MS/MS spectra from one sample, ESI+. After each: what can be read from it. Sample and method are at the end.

{"spectrum_id": "F1", "selected_ion_mz": 834.7913, "z": "1+", "mz": [89.060, 133.086, 177.112, 227.201, 535.509, 537.525, 561.524, 562.536, 563.540, 575.503, 589.557, 654.055, 689.012, 817.588], "abundance": [0.343, 0.358, 0.178, 0.086, 0.626, 0.337, 0.380, 0.127, 1.000, 0.256, 0.236, 0.082, 0.083, 0.190], "annotation": ["", "", "", "C14H27O2+", "C35H67O3+", "C35H69O3+", "C37H69O3+", "", "C37H71O3+", "", "C39H73O3+", "", "", ""]}
ID: Best ion formula, uncertain: C53H104NO5+. It comes off at 792 s. Collision energy 35.

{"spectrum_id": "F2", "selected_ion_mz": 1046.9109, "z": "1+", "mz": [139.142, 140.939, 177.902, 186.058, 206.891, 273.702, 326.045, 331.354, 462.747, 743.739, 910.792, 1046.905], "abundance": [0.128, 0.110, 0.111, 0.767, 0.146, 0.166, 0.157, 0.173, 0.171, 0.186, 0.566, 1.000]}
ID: Not annotated. It comes off at 804 s. Collision energy 35.

{"spectrum_id": "F3", "selected_ion_mz": 577.5195, "z": "1+", "mz": [73.028, 81.070, 83.085, 85.101, 89.059, 93.069, 95.085, 97.101, 109.101, 133.086, 135.116, 177.112, 265.252, 577.518], "abundance": [0.054, 0.086, 0.046, 0.053, 0.196, 0.037, 0.107, 0.041, 0.076, 0.132, 0.055, 0.040, 0.037, 1.000], "annotation": ["C3H5O2+", "C6H9+", "C6H11+", "C6H13+", "", "C7H9+", "C7H11+", "C7H13+", "C8H13+", "", "C10H15+", "", "C18H33O+", "C37H69O4+ precursor"]}
ID: Ion formula C37H69O4+; adduct and structure open. Likely class: Glycerolipids. (p = 0.99). It comes off at 773 s. Collision energy 35.

{"spectrum_id": "F4", "selected_ion_mz": 904.8301, "z": "1+", "mz": [97.101, 117.091, 133.086, 177.112, 308.684, 341.342, 385.369, 397.894, 459.109, 499.827, 583.233, 603.535, 605.549, 887.666], "abundance": [0.263, 0.242, 0.929, 0.438, 0.223, 0.369, 0.434, 0.220, 0.215, 0.228, 0.214, 0.444, 1.000, 0.516], "annotation": ["C7H13+", "C6H13O2+", "", "", "", "C22H45O2+", "C27H47N+•", "", "", "", "", "C39H71O4+", "C39H73O4+", ""]}
ID: Ion formula C57H110NO6+; adduct and structure open. Likely class: Glycerolipids. (p = 0.93). It comes off at 853 s. Collision energy 35.

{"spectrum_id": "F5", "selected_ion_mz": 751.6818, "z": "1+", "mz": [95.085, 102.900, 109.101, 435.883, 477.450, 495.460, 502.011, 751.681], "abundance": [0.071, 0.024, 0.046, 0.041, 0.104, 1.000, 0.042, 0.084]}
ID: Not annotated. It comes off at 827 s. Collision energy 35.

{"spectrum_id": "F6", "selected_ion_mz": 911.8041, "z": "1+", "mz": [235.055, 273.819, 325.763, 338.850, 478.450, 525.319, 570.652, 578.763, 605.549, 607.564, 627.532, 629.549, 732.776, 911.803], "abundance": [0.009, 0.010, 0.010, 0.009, 0.010, 0.009, 0.009, 0.012, 0.034, 0.010, 0.045, 0.020, 0.011, 1.000], "annotation": ["", "", "", "", "", "", "", "", "", "", "C39H72NaO4+", "", "", "C57H108NaO6+ precursor"]}
ID: Best ion formula, uncertain: C57H108NaO6+. It comes off at 834 s. Collision energy 35.

{"spectrum_id": "F7", "selected_ion_mz": 754.6919, "z": "1+", "mz": [95.085, 109.101, 265.849, 322.770, 337.787, 424.193, 467.411, 481.426, 495.442, 509.457, 523.472, 537.488, 551.510, 736.746], "abundance": [0.137, 0.157, 0.052, 0.048, 0.048, 0.049, 0.097, 0.653, 0.756, 1.000, 0.188, 0.386, 0.062, 0.184], "annotation": ["C7H11+", "C8H13+", "", "", "", "", "C29H55O4+", "C30H57O4+", "C31H59O4+", "C32H61O4+", "C33H63O4+", "C34H65O4+", "", ""]}
ID: triacylglycerol; TG 43:0; C46H88O6; [M+NH4]+. It comes off at 703 s. Collision energy 35.

{"spectrum_id": "F8", "selected_ion_mz": 944.8635, "z": "1+", "mz": [95.085, 97.101, 101.114, 135.117, 267.176, 289.792, 336.806, 381.335, 429.998, 431.356, 513.401, 645.582, 652.821], "abundance": [0.053, 0.035, 0.031, 0.054, 0.058, 0.064, 0.061, 0.068, 0.060, 0.057, 0.066, 1.000, 0.061], "annotation": ["C7H11+", "", "", "C10H15+", "", "", "", "C24H45O3+", "", "", "", "C42H77O4+", ""]}
ID: Likely formula C60H110O6 ([M+NH4]+, ion C60H114NO6+). Likely class: Glycerolipids. (p = 1.00). It comes off at 790 s. Collision energy 35.
Ranked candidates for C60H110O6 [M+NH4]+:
CCCCCCCCC=CCCCCCCCC(=O)OCC(CC)(COC(=O)CCCCCCCC=CCCCCCCCC)COC(=O)CCCCCCCC=CCCCCCCCC: 0.29
none of these: 0.71

{"spectrum_id": "F9", "selected_ion_mz": 920.8637, "z": "1+", "mz": [95.085, 133.086, 577.519, 591.533, 605.550, 607.566, 619.566, 621.582, 633.582, 635.595, 647.597, 649.613, 661.613, 675.628], "abundance": [0.173, 0.137, 0.262, 0.136, 0.484, 0.220, 1.000, 0.751, 0.195, 0.072, 0.337, 0.301, 0.141, 0.092], "annotation": ["C7H11+", "", "C37H69O4+", "C38H71O4+", "C39H73O4+", "C39H75O4+", "C40H75O4+", "C40H77O4+", "C41H77O4+", "C41H79O4+", "C42H79O4+", "C42H81O4+", "C43H81O4+", "C44H83O4+"]}
ID: Level 3: TG 55:1 | C58H110O6 | [M+NH4]+. Sum composition; the individual chains are not resolved. It comes off at 845 s. Collision energy 35.

{"spectrum_id": "F10", "selected_ion_mz": 984.8912, "z": "1+", "mz": [105.118, 204.847, 213.023, 400.120, 601.519, 603.536, 607.200, 685.612, 687.629, 843.570], "abundance": [0.071, 0.108, 0.119, 0.135, 0.430, 0.233, 0.150, 1.000, 0.768, 0.158], "annotation": ["", "", "", "", "C39H69O4+", "C39H71O4+", "", "C45H81O4+", "C45H83O4+", ""]}
ID: Likely formula C63H114O6 ([M+NH4]+, ion C63H118NO6+). (p = 0.94). It comes off at 828 s. Collision energy 35.

{"spectrum_id": "F11", "selected_ion_mz": 893.7576, "z": "1+", "mz": [95.085, 109.101, 265.252, 430.386, 533.169, 589.519, 601.518, 603.531, 611.503, 618.340, 623.498, 625.520, 666.546, 893.756], "abundance": [0.015, 0.009, 0.011, 0.009, 0.009, 0.027, 0.011, 0.010, 0.036, 0.009, 0.011, 0.015, 0.009, 1.000], "annotation": ["C7H11+", "C8H13+", "C18H33O+", "", "", "C38H69O4+", "", "C37H72NaO4+", "C40H67O4+", "", "C39H68NaO4+", "C41H69O4+", "", "C56H102NaO6+ precursor"]}
ID: Best ion formula, uncertain: C56H102NaO6+. It comes off at 757 s. Collision energy 35.

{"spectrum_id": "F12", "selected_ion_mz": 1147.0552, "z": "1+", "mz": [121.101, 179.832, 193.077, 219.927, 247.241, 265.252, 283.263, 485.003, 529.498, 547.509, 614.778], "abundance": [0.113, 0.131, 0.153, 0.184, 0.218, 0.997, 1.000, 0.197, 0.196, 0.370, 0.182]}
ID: No annotation. It comes off at 815 s. Collision energy 35.

{"spectrum_id": "F13", "selected_ion_mz": 908.8645, "z": "1+", "mz": [95.085, 109.101, 267.268, 523.472, 551.503, 579.535, 607.566, 635.598, 663.629], "abundance": [0.042, 0.023, 0.020, 0.035, 0.020, 0.041, 1.000, 0.112, 0.039], "annotation": ["C7H11+", "", "", "", "", "C37H71O4+", "C39H75O4+", "C41H79O4+", ""]}
ID: Lipid: TG 54:0 (C57H110O6, [M+NH4]+). It comes off at 860 s. Collision energy 35.

{"spectrum_id": "F14", "selected_ion_mz": 736.7547, "z": "1+", "mz": [159.147, 294.316, 312.326, 322.346, 340.358, 350.378, 368.389, 369.335, 378.411, 396.421, 424.453, 700.732, 718.743, 736.752], "abundance": [0.024, 0.035, 0.030, 0.040, 0.103, 0.055, 0.149, 0.028, 0.024, 0.070, 0.043, 0.066, 1.000, 0.228], "annotation": ["", "", "", "", "C22H46NO+", "C24H48N+", "C24H50NO+", "", "", "C26H54NO+", "", "C48H94NO+ (loss of 2 H2O)", "C48H96NO2+ (loss of H2O)", "C48H98NO3+ precursor"]}
ID: Likely formula C48H97NO3 ([M+H]+, ion C48H98NO3+). Likely class: Sphingolipids. (p = 0.97). It comes off at 729 s. Collision energy 35.

{"spectrum_id": "F15", "selected_ion_mz": 668.6351, "z": "1+", "mz": [81.070, 89.060, 95.085, 109.101, 121.101, 133.086, 135.117, 147.117, 149.132, 161.132, 175.148, 189.163, 243.211, 369.352], "abundance": [0.047, 0.067, 0.064, 0.059, 0.033, 0.043, 0.079, 0.133, 0.051, 0.117, 0.056, 0.033, 0.043, 1.000], "annotation": ["C6H9+", "", "C7H11+", "C8H13+", "", "", "C10H15+", "C11H15+", "C11H17+", "C12H17+", "C13H19+", "", "C18H27+", "C27H45+"]}
ID: Lipid: CE 18:1 (C45H78O2, [M+NH4]+). It comes off at 812 s. Collision energy 35.

{"spectrum_id": "F16", "selected_ion_mz": 888.8375, "z": "1+", "mz": [95.085, 97.101, 107.948, 111.091, 133.086, 144.147, 222.068, 287.214, 589.556, 591.571, 601.522, 603.535, 735.642, 888.849], "abundance": [0.038, 0.056, 0.028, 0.036, 0.100, 0.032, 0.039, 0.053, 1.000, 0.317, 0.078, 0.176, 0.056, 0.092], "annotation": ["", "C7H13+", "", "", "", "", "", "", "C39H73O3+", "C39H75O3+", "", "C39H71O4+", "", ""]}
ID: Likely formula C57H106O5 ([M+NH4]+, ion C57H110NO5+). Likely class: Glycerolipids. (p = 0.97). It comes off at 819 s. Collision energy 35.

{"spectrum_id": "F17", "selected_ion_mz": 836.8061, "z": "1+", "mz": [89.060, 95.085, 121.101, 133.086, 177.112, 221.139, 429.080, 537.525, 549.488, 551.503, 563.540, 565.556, 577.519, 591.571], "abundance": [0.180, 0.046, 0.044, 0.172, 0.099, 0.048, 0.045, 0.676, 0.114, 0.082, 1.000, 0.170, 0.205, 0.260], "annotation": ["", "C7H11+", "C9H13+", "", "", "", "", "C35H69O3+", "", "C35H67O4+", "C37H71O3+", "C37H73O3+", "", "C39H75O3+"]}
ID: Best ion formula, uncertain: C53H106NO5+. It comes off at 821 s. Collision energy 35.

{"spectrum_id": "F18", "selected_ion_mz": 878.8154, "z": "1+", "mz": [95.086, 114.077, 133.086, 161.860, 167.137, 177.112, 375.670, 484.471, 546.207, 567.244, 577.517, 579.534, 605.548, 872.011], "abundance": [0.261, 0.257, 1.000, 0.342, 0.379, 0.555, 0.462, 0.399, 0.463, 0.414, 0.783, 0.817, 0.503, 0.429], "annotation": ["C7H11+", "", "", "", "", "", "", "C30H62NO3+", "", "", "C37H69O4+", "C37H71O4+", "C39H73O4+", ""]}
ID: Ion formula C55H108NO6+; adduct and structure open. (p = 0.97). It comes off at 870 s. Collision energy 35.

{"spectrum_id": "F19", "selected_ion_mz": 849.6959, "z": "1+", "mz": [95.085, 109.101, 121.101, 133.086, 284.295, 317.373, 522.524, 547.472, 548.542, 569.453, 573.487, 595.471, 620.270, 849.694], "abundance": [0.015, 0.008, 0.009, 0.012, 0.008, 0.008, 0.012, 0.024, 0.009, 0.020, 0.014, 0.012, 0.008, 1.000], "annotation": ["C7H11+", "C8H13+", "C9H13+", "", "", "", "", "C35H63O4+", "", "C35H62NaO4+", "C37H65O4+", "C39H63O4+", "", "C53H94NaO6+ precursor"]}
ID: Best ion formula, uncertain: C53H94NaO6+. It comes off at 695 s. Collision energy 35.

{"spectrum_id": "F20", "selected_ion_mz": 954.8450, "z": "1+", "mz": [95.085, 109.101, 247.218, 369.354, 383.317, 495.405, 511.402, 603.532, 604.538, 605.542, 607.566, 653.550, 654.555, 655.558], "abundance": [0.342, 0.329, 0.198, 0.186, 0.187, 0.750, 0.209, 0.265, 0.807, 0.571, 1.000, 0.253, 0.620, 0.711], "annotation": ["C7H11+", "C8H13+", "", "", "C26H41NO+•", "C30H55O5+", "C33H53NO3+•", "C39H71O4+", "", "", "C39H75O4+", "C43H73O4+", "C43H74O4+•", ""]}
ID: Ion formula C61H112NO6+; adduct and structure open. (p = 0.92). It comes off at 761 s. Collision energy 35.

{"spectrum_id": "F21", "selected_ion_mz": 929.8323, "z": "1+", "mz": [95.085, 109.101, 121.101, 135.117, 265.252, 601.519, 602.522, 603.534, 604.538, 629.550, 630.553, 631.566, 632.569, 912.806], "abundance": [0.124, 0.076, 0.054, 0.056, 0.041, 0.155, 0.278, 0.197, 0.356, 0.490, 1.000, 0.124, 0.297, 0.073], "annotation": ["C7H11+", "C8H13+", "C9H13+", "C10H15+", "C18H33O+", "C39H69O4+", "", "C39H71O4+", "", "C41H73O4+", "", "C41H75O4+", "", ""]}
ID: Best ion formula, uncertain: C58H109N2O6+. Another ion of the same compound would help confirm this. (p = 0.63). It comes off at 772 s. Collision energy 35.

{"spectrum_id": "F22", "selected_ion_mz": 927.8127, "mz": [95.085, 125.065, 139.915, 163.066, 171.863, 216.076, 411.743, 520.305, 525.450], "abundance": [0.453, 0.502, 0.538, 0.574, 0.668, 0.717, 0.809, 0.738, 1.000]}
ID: No annotation. It comes off at 775 s. Collision energy 35.

{"spectrum_id": "F23", "selected_ion_mz": 666.6191, "z": "1+", "mz": [81.070, 95.085, 109.101, 121.101, 123.117, 135.117, 147.117, 149.132, 161.132, 175.148, 215.179, 243.211, 259.242, 369.352], "abundance": [0.046, 0.062, 0.058, 0.033, 0.035, 0.067, 0.141, 0.055, 0.116, 0.060, 0.040, 0.053, 0.039, 1.000], "annotation": ["C6H9+", "C7H11+", "C8H13+", "", "", "C10H15+", "C11H15+", "C11H17+", "C12H17+", "C13H19+", "", "C18H27+", "", "C27H45+"]}
ID: Level 3: CE 18:2 | C45H76O2 | [M+NH4]+. It comes off at 780 s. Collision energy 35.

{"spectrum_id": "F24", "selected_ion_mz": 948.8954, "z": "1+", "mz": [95.085, 117.091, 133.086, 177.112, 563.505, 577.519, 647.598, 649.611, 661.614, 663.627, 675.628, 677.645, 689.643, 931.693], "abundance": [0.236, 0.246, 0.537, 0.447, 0.403, 0.531, 0.521, 0.664, 0.262, 0.354, 1.000, 0.517, 0.458, 0.311], "annotation": ["C7H11+", "C6H13O2+", "", "", "", "C37H69O4+", "C42H79O4+", "C42H81O4+", "C43H81O4+", "C43H83O4+", "C44H83O4+", "C44H85O4+", "C45H85O4+", ""]}
ID: Best ion formula, uncertain: C60H118NO6+. It comes off at 872 s. Collision energy 35.

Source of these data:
Organism or sample type: Homo sapiens
Mass spectrometer: Obitrap ID-X Tribrid
Sample metadata: material: tibial bone; decomposition stage: Skeletonised; method: reversed-phase C18, positive ESI, lipidomics; clinical group: deceased body donor; time: 834 days post-mortem
Title: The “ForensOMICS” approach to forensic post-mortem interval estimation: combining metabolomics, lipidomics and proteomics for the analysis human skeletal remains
